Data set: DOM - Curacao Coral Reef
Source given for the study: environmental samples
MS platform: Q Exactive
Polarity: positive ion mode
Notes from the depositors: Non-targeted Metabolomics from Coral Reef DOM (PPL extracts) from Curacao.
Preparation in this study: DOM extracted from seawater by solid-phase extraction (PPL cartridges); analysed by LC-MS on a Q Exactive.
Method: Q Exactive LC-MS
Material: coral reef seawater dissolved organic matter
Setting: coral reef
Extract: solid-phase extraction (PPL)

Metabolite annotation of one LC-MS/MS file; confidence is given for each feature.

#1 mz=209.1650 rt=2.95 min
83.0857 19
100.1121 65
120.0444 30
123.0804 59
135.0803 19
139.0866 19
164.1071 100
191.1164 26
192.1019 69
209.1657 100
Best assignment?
Composition C12H21N2O+; not identified further.
Peak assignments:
- 209.1657 C12H21N2O+ (precursor)
- 164.1071 C10H14NO+
- 139.0866 C7H11N2O+
- 135.0803 C9H11O+
- 123.0804 C8H11O+
- 100.1121 C6H14N+
- 83.0857 C6H11+

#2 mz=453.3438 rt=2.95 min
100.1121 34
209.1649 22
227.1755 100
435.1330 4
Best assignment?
Composition C24H45N4O4+; not identified further.
Peak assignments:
- 227.1755 C12H23N2O2+
- 209.1649 C12H21N2O+
- 100.1121 C6H14N+

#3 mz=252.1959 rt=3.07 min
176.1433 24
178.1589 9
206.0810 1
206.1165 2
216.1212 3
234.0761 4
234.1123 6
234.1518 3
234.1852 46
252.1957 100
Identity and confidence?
Composition C15H26NO2+; not identified further.
Peak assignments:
- 252.1957 C15H26NO2+ (precursor)
- 234.1852 C15H24NO+
- 178.1589 C12H20N+
- 176.1433 C12H18N+

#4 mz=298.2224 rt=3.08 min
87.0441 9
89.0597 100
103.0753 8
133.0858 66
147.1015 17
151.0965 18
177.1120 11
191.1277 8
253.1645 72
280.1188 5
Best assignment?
Ion C13H32NO6+, likely [M+NH4]+ of C13H28O6; structure open. Likely class: Organooxygen compounds.
Peak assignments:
- 253.1645 C11H25O6+
- 151.0965 C6H15O4+
- 147.1015 C7H15O3+
- 133.0858 C6H13O3+
- 103.0753 C5H11O2+
- 89.0597 C4H9O2+
- 87.0441 C4H7O2+

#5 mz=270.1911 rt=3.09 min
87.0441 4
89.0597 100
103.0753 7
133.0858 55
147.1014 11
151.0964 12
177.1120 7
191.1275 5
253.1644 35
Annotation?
Ion C11H28NO6+, likely [M+NH4]+ of C11H24O6; structure open.
Peak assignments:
- 253.1644 C11H25O6+
- 191.1275 C9H19O4+
- 177.1120 C8H17O4+
- 151.0964 C6H15O4+
- 147.1014 C7H15O3+
- 133.0858 C6H13O3+
- 103.0753 C5H11O2+
- 89.0597 C4H9O2+
Ranked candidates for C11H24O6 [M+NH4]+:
- CC(CO)OCCOCCOCCOCCO (in silico): 0.10
- CC(O)COCCOCCOCCOCCO: 0.10
- 2,5,8,11,14-Pentaoxahexadecan-16-ol, COCCOCCOCCOCCOCCO: 0.07
- something else: 0.73
